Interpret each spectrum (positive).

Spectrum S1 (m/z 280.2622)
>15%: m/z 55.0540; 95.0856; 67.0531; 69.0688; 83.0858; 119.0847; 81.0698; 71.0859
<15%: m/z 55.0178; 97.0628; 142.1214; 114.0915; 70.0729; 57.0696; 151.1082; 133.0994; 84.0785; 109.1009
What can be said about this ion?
Ion formula C18H34NO+; adduct and structure open. Retention time: 782 s.
Peak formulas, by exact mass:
- 119.0847 C9H11+
- 114.0915 C6H12NO+
- 109.1009 C8H13+
- 95.0856 C7H11+
- 83.0858 C6H11+
- 81.0698 C6H9+
- 71.0859 C5H11+
- 57.0696 C4H9+
- 55.0540 C4H7+
- 55.0178 C3H3O+

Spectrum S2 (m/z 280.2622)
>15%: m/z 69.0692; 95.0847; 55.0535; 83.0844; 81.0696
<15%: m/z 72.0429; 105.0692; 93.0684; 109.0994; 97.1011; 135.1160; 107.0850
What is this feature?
Ion formula C18H34NO+; adduct and structure open. Retention time: 789 s.
Peak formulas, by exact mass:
- 135.1160 C10H15+
- 105.0692 C8H9+
- 97.1011 C7H13+
- 95.0847 C7H11+
- 81.0696 C6H9+
- 69.0692 C5H9+
- 55.0535 C4H7+

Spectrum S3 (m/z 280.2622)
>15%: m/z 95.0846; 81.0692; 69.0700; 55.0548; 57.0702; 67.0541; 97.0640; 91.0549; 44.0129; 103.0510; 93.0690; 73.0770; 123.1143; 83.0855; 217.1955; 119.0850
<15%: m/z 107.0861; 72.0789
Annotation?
Ion formula C18H34NO+; adduct and structure open. Retention time: 783 s.
Peak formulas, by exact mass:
- 217.1955 C16H25+
- 119.0850 C9H11+
- 107.0861 C8H11+
- 97.0640 C6H9O+
- 95.0846 C7H11+
- 93.0690 C7H9+
- 91.0549 C7H7+
- 83.0855 C6H11+
- 81.0692 C6H9+
- 69.0700 C5H9+
- 67.0541 C5H7+
- 57.0702 C4H9+
- 55.0548 C4H7+
- 44.0129 CH2NO+

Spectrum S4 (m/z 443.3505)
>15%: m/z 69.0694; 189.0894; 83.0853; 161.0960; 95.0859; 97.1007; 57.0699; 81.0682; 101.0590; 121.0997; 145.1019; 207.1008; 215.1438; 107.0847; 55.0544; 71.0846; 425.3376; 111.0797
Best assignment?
Ion formula C29H47O3+; adduct and structure open. Retention time: 790 s.
Peak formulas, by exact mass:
- 215.1438 C15H19O+
- 207.1008 C12H15O3+
- 161.0960 C11H13O+
- 145.1019 C11H13+
- 111.0797 C7H11O+
- 107.0847 C8H11+
- 101.0590 C5H9O2+
- 97.1007 C7H13+
- 95.0859 C7H11+
- 83.0853 C6H11+
- 71.0846 C5H11+
- 69.0694 C5H9+
- 57.0699 C4H9+
- 55.0544 C4H7+

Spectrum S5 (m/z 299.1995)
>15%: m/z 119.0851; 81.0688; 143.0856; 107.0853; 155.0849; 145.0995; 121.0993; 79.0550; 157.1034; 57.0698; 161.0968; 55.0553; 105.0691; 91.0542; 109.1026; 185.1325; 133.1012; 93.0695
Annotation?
Ion formula C20H27O2+; adduct and structure open. Retention time: 786 s.
Peak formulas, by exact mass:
- 185.1325 C14H17+
- 161.0968 C11H13O+
- 155.0849 C12H11+
- 143.0856 C11H11+
- 133.1012 C10H13+
- 119.0851 C9H11+
- 107.0853 C8H11+
- 105.0691 C8H9+
- 93.0695 C7H9+
- 91.0542 C7H7+
- 79.0550 C6H7+
- 57.0698 C4H9+

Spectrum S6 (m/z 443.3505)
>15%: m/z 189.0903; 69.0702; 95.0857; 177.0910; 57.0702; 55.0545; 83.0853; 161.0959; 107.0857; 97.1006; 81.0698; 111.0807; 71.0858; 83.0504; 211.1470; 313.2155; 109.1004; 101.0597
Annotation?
Ion formula C29H47O3+; adduct and structure open. Retention time: 792 s.
Peak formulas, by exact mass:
- 313.2155 C21H29O2+
- 189.0903 C12H13O2+
- 177.0910 C11H13O2+
- 161.0959 C11H13O+
- 111.0807 C7H11O+
- 109.1004 C8H13+
- 107.0857 C8H11+
- 101.0597 C5H9O2+
- 97.1006 C7H13+
- 95.0857 C7H11+
- 83.0853 C6H11+
- 81.0698 C6H9+
- 71.0858 C5H11+
- 69.0702 C5H9+
- 57.0702 C4H9+
- 55.0545 C4H7+

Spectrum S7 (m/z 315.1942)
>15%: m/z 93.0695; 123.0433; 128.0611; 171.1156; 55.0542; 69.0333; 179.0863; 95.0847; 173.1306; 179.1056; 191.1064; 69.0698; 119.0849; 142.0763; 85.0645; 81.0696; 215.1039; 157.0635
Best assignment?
Ion formula C20H27O3+; adduct and structure open. Retention time: 783 s.
Peak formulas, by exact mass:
- 191.1064 C12H15O2+
- 123.0433 C7H7O2+
- 119.0849 C9H11+
- 95.0847 C7H11+
- 93.0695 C7H9+
- 85.0645 C5H9O+
- 81.0696 C6H9+
- 69.0698 C5H9+
- 69.0333 C4H5O+
- 55.0542 C4H7+

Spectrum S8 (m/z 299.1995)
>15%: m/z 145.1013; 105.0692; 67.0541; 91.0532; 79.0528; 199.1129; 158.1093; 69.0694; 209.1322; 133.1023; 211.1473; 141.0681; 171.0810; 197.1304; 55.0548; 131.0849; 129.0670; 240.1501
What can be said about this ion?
Ion formula C20H27O2+; adduct and structure open. Retention time: 787 s.
Peak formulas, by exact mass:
- 240.1501 C17H20O+•
- 211.1473 C16H19+
- 209.1322 C16H17+
- 171.0810 C12H11O+
- 158.1093 C12H14+•
- 145.1013 C11H13+
- 131.0849 C10H11+
- 105.0692 C8H9+
- 69.0694 C5H9+
- 67.0541 C5H7+
- 55.0548 C4H7+

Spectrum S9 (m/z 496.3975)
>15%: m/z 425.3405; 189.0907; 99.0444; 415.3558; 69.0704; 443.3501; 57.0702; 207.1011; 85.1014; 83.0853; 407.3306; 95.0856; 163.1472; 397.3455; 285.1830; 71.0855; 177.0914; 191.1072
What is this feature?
C29H54NO5+; most likely C29H50O5 as [M+NH4]+. No structure assigned. Class: Steroids and steroid derivatives. Retention time: 792 s.
Peak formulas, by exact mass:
- 425.3405 C29H45O2+
- 415.3558 C28H47O2+
- 407.3306 C29H43O+
- 397.3455 C28H45O+
- 207.1011 C12H15O3+
- 191.1072 C12H15O2+
- 189.0907 C12H13O2+
- 177.0914 C11H13O2+
- 99.0444 C5H7O2+
- 95.0856 C7H11+
- 85.1014 C6H13+
- 83.0853 C6H11+
- 71.0855 C5H11+
- 69.0704 C5H9+
- 57.0702 C4H9+

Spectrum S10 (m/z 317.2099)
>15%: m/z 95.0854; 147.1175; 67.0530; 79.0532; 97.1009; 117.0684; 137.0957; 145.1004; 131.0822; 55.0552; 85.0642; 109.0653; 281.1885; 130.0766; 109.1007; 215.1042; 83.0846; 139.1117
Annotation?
Ion formula C20H29O3+; adduct and structure open. Retention time: 797 s.
Peak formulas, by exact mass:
- 147.1175 C11H15+
- 145.1004 C11H13+
- 139.1117 C9H15O+
- 137.0957 C9H13O+
- 109.1007 C8H13+
- 109.0653 C7H9O+
- 97.1009 C7H13+
- 95.0854 C7H11+
- 85.0642 C5H9O+
- 83.0846 C6H11+
- 55.0552 C4H7+
Candidates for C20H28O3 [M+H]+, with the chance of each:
- Gestronol, CC(=O)C1(O)CCC2C3CCC4=CC(=O)CCC4C3CCC21C 0.23
- none of these 0.77

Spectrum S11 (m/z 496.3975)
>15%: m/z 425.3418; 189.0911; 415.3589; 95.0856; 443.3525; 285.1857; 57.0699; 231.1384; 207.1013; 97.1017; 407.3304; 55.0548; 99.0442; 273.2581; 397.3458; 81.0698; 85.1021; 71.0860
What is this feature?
C29H54NO5+; most likely C29H50O5 as [M+NH4]+. No structure assigned. Class: Steroids and steroid derivatives. Retention time: 791 s.
Peak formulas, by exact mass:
- 443.3525 C29H47O3+
- 425.3418 C29H45O2+
- 415.3589 C28H47O2+
- 407.3304 C29H43O+
- 397.3458 C28H45O+
- 273.2581 C20H33+
- 231.1384 C15H19O2+
- 207.1013 C12H15O3+
- 189.0911 C12H13O2+
- 99.0442 C5H7O2+
- 97.1017 C7H13+
- 95.0856 C7H11+
- 85.1021 C6H13+
- 81.0698 C6H9+
- 71.0860 C5H11+
- 57.0699 C4H9+
- 55.0548 C4H7+

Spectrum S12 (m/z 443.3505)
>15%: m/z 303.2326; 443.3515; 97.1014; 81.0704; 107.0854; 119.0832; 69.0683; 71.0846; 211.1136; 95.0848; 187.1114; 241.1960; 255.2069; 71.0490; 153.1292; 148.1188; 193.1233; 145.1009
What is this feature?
Ion formula C29H47O3+; adduct and structure open. Retention time: 797 s.
Peak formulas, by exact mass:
- 443.3515 C29H47O3+ precursor
- 303.2326 C20H31O2+
- 241.1960 C18H25+
- 193.1233 C12H17O2+
- 187.1114 C13H15O+
- 145.1009 C11H13+
- 107.0854 C8H11+
- 97.1014 C7H13+
- 95.0848 C7H11+
- 81.0704 C6H9+
- 71.0846 C5H11+
- 71.0490 C4H7O+

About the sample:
Organism or sample type: Sandwithia guyanensis
Instrument: 6520 Quadrupole Time-of-Flight LC/MS
Preparation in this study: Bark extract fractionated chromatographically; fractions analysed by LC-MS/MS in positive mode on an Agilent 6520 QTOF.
Material: bark
Fraction: F9
Dataset: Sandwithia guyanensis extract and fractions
